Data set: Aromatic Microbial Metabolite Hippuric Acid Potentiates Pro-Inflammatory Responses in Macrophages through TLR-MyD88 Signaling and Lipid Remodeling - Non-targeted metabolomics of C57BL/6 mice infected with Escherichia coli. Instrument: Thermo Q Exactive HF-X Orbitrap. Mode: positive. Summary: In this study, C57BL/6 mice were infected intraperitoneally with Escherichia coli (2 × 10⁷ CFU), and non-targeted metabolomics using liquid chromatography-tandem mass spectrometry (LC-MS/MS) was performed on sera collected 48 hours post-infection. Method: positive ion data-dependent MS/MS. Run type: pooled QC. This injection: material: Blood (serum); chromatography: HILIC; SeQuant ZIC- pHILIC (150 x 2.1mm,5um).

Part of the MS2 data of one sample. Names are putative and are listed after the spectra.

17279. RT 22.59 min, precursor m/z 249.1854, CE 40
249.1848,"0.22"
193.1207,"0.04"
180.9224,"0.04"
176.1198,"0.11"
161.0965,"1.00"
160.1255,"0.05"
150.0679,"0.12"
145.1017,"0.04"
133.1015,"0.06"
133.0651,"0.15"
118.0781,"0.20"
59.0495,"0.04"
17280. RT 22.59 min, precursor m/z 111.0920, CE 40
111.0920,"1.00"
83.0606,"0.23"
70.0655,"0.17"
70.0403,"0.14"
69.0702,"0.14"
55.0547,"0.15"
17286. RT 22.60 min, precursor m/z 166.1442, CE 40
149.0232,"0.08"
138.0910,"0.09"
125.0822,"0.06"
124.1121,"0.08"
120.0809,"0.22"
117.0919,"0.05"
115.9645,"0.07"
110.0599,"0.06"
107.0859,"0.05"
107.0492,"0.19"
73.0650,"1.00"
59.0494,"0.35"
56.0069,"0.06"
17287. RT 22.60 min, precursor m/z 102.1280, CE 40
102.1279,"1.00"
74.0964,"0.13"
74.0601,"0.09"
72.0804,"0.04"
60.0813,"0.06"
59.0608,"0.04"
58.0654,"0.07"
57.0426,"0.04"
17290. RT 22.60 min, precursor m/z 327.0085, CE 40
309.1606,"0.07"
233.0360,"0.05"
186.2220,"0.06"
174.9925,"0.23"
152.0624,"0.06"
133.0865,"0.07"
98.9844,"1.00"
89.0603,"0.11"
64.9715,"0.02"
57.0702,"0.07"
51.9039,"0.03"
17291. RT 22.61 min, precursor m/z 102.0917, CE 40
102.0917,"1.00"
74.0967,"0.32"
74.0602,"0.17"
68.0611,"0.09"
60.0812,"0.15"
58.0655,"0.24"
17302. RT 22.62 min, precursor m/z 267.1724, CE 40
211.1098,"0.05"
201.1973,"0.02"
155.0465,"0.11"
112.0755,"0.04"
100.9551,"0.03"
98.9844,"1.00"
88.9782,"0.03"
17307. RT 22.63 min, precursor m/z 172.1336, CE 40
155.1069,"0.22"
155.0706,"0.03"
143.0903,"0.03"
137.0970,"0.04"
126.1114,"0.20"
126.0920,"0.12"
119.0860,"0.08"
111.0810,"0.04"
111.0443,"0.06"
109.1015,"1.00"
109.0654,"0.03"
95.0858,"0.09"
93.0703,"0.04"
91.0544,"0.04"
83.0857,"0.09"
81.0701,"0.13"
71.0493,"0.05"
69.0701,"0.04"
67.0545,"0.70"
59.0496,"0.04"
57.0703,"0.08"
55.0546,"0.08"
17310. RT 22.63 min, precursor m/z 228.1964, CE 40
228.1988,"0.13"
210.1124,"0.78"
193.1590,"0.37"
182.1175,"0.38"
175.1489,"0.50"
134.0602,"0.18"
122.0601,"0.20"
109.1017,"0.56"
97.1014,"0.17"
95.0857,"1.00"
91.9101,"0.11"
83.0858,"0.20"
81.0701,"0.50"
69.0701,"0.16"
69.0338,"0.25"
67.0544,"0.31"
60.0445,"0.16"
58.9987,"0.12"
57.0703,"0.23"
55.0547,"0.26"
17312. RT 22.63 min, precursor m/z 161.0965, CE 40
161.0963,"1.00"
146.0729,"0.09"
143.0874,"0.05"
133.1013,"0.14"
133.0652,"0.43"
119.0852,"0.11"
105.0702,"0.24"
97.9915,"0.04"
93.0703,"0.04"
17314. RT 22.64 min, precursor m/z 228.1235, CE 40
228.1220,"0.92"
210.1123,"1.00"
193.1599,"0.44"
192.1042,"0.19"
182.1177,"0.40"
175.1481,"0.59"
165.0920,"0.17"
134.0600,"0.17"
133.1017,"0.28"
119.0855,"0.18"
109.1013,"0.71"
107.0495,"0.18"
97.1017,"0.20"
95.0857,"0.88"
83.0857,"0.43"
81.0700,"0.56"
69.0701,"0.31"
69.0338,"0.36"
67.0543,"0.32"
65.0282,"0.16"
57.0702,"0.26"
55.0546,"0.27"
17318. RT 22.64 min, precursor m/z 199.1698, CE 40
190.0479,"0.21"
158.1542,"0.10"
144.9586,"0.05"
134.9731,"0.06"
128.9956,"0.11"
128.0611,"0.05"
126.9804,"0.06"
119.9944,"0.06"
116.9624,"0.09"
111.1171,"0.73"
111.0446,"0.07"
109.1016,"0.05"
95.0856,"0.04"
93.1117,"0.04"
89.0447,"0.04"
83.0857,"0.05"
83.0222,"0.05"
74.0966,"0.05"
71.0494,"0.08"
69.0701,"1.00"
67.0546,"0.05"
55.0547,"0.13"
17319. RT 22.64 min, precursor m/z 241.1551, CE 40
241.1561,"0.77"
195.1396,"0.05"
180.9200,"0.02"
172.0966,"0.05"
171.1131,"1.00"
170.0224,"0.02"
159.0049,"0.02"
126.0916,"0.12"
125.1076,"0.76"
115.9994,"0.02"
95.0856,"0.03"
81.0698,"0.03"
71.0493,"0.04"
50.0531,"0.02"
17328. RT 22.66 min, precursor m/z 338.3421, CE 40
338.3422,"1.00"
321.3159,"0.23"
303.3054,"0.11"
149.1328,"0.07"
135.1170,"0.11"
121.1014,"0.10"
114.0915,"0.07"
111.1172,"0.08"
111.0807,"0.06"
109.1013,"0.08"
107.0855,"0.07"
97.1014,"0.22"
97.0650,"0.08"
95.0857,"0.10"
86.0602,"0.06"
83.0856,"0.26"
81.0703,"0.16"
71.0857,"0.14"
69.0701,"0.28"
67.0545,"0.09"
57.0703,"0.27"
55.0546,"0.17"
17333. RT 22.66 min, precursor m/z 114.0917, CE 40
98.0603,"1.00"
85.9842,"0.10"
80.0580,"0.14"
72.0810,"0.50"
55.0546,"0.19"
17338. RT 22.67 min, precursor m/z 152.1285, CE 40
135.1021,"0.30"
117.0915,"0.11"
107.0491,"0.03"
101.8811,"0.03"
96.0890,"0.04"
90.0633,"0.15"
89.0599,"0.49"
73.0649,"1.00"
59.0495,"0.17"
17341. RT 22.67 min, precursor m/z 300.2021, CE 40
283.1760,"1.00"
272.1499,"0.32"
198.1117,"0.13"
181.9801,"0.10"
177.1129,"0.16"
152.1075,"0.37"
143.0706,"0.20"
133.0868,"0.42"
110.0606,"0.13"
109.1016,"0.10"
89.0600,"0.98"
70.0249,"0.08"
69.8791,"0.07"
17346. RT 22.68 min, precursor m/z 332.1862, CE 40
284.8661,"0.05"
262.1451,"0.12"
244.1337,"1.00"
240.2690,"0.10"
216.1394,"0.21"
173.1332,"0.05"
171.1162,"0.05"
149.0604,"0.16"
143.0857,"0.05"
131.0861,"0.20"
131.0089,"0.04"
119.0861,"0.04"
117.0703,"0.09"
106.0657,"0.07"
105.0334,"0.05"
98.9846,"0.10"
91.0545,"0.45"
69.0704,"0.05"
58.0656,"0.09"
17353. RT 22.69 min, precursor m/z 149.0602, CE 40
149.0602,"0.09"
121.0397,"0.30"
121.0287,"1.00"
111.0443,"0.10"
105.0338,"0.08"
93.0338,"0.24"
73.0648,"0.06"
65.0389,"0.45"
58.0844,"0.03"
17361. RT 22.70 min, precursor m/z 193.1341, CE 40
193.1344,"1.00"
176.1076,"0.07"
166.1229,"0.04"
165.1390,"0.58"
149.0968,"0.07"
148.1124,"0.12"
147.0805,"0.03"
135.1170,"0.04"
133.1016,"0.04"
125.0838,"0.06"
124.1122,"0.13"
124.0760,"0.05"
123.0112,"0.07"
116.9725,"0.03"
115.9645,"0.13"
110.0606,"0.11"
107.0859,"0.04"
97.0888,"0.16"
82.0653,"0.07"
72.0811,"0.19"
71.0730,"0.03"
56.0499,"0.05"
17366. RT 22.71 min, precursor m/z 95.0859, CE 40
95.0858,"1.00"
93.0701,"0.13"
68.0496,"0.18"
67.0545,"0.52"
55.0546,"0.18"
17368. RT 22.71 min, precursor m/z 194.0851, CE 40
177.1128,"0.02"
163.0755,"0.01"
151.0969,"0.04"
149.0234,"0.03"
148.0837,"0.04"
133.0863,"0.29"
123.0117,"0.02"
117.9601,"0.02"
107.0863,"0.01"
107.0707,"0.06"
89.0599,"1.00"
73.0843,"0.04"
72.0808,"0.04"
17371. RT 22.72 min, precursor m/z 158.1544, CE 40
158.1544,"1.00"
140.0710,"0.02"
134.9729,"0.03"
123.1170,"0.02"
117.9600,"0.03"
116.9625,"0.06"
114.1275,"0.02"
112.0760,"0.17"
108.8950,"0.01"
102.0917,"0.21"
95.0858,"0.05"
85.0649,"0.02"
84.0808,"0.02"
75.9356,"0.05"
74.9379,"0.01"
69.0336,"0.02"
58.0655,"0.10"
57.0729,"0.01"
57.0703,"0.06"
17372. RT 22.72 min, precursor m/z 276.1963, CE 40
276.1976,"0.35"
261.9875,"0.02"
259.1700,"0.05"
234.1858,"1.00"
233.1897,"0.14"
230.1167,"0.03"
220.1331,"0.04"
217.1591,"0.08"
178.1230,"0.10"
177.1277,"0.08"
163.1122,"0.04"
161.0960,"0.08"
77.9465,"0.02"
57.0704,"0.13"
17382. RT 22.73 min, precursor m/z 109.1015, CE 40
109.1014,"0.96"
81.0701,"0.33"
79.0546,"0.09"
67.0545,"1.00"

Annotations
17279 (249.1854): Ion formula C16H25O2+; adduct and structure open.
17280 (111.0920): Ion formula C6H11N2+; adduct and structure open.
17286 (166.1442): C7H20NO3+; most likely C7H16O3 as [M+NH4]+. No structure assigned.
Candidates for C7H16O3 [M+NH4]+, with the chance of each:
0.13 1-(1-methoxypropan-2-yloxy)propan-2-ol, COCC(C)OCC(C)O
0.04 1-(2-methoxypropoxy)propan-2-ol, COC(C)COCC(C)O
0.04 2-(1-methoxypropan-2-yloxy)propan-1-ol, COCC(C)OC(C)CO
0.03 1-ethoxy-2-(2-methoxyethoxy)ethane, CCOCCOCCOC
0.76 other
17287 (102.1280): C6H16N+; most likely C6H15N as [M+H]+. No structure assigned.
Candidates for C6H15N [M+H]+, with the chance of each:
0.39 Triethylamine, CCN(CC)CC
0.05 hexylamine, CCCCCCN
0.56 other
17290 (327.0085): Ion formula C9H19Cl3O4P+; adduct and structure open.
Candidates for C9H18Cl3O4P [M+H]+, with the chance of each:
0.28 Tris(1-chloro-2-propyl)phosphate, CC(CCl)OP(=O)(OC(C)CCl)OC(C)CCl
0.05 bis(1-chloropropan-2-yl) 2-chloropropyl phosphate, CC(Cl)COP(=O)(OC(C)CCl)OC(C)CCl
0.04 Tris(2-chloropropyl) phosphate, CC(Cl)COP(=O)(OCC(C)Cl)OCC(C)Cl
0.63 other
17291 (102.0917): Ion formula C5H12NO+; adduct and structure open.
17302 (267.1724): Best structure, with high confidence: Tributyl phosphate, CCCCOP(=O)(OCCCC)OCCCC (C12H27O4P, [M+H]+). Class: Organic phosphoric acids and derivatives.
Candidates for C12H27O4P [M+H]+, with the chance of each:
0.91 Tributyl phosphate, CCCCOP(=O)(OCCCC)OCCCC
0.09 other
17307 (172.1336): Ion formula C9H18NO2+; adduct and structure open.
17310 (228.1964): Ion formula C13H26NO2+; adduct and structure open.
17312 (161.0965): Ion formula C11H13O+; adduct and structure open.
17314 (228.1235): Ion formula C11H18NO4+; adduct and structure open.
17318 (199.1698): Ion formula C12H23O2+; adduct and structure open.
17319 (241.1551): Ion formula C12H21N2O3+; adduct and structure open.
17328 (338.3421): [M+H]+ of FA 22:1 amide, C22H43NO; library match, given at the level the spectrum supports.
17333 (114.0917): Ion formula C6H12NO+; adduct and structure open.
Candidates, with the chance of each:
0.28 1-(2,2-dimethylaziridin-1-yl)ethanone, CC(=O)N1CC1(C)C as [M+H]+
0.14 1-(2,3-dimethylaziridin-1-yl)ethanone, CC(=O)N1C(C)C1C as [M+H]+
0.05 Norleucine, CCCCC(N)C(=O)O as [M+H-H2O]+
0.53 other
17338 (152.1285): C6H18NO3+; most likely C6H14O3 as [M+NH4]+. No structure assigned. Class: Organooxygen compounds.
Candidates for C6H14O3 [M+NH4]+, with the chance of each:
0.60 2-(2-Ethoxyethoxy)ethanol, CCOCCOCCO
0.40 other
17341 (300.2021): Ion formula C12H30NO7+; adduct and structure open. Class: Organooxygen compounds.
17346 (332.1862): Ion formula C19H26NO4+; adduct and structure open.
17353 (149.0602): Ion formula C9H9O2+; adduct and structure open.
Candidates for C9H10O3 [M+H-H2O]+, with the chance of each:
0.11 Ethyl salicylate, CCOC(=O)c1ccccc1O
0.03 2-Ethoxybenzoic acid, CCOc1ccccc1C(=O)O
0.86 other
17361 (193.1341): Ion formula C11H17N2O+; adduct and structure open.
17366 (95.0859): Ion formula C7H11+; adduct and structure open.
17368 (194.0851): Ion formula C7H16NO3S+; adduct and structure open.
17371 (158.1544): Ion formula C9H20NO+; adduct and structure open.
17372 (276.1963): Ion formula C17H26NO2+; adduct and structure open.
Candidates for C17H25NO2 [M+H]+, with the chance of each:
0.10 CC(C)(C)c1cc(C2CC(=O)N2)cc(C(C)(C)C)c1O (in silico)
0.03 3-(3,5-ditert-butyl-2-hydroxyphenyl)prop-2-enamide, CC(C)(C)c1cc(C=CC(N)=O)c(O)c(C(C)(C)C)c1
0.87 other
17382 (109.1015): Ion formula C8H13+; adduct and structure open.
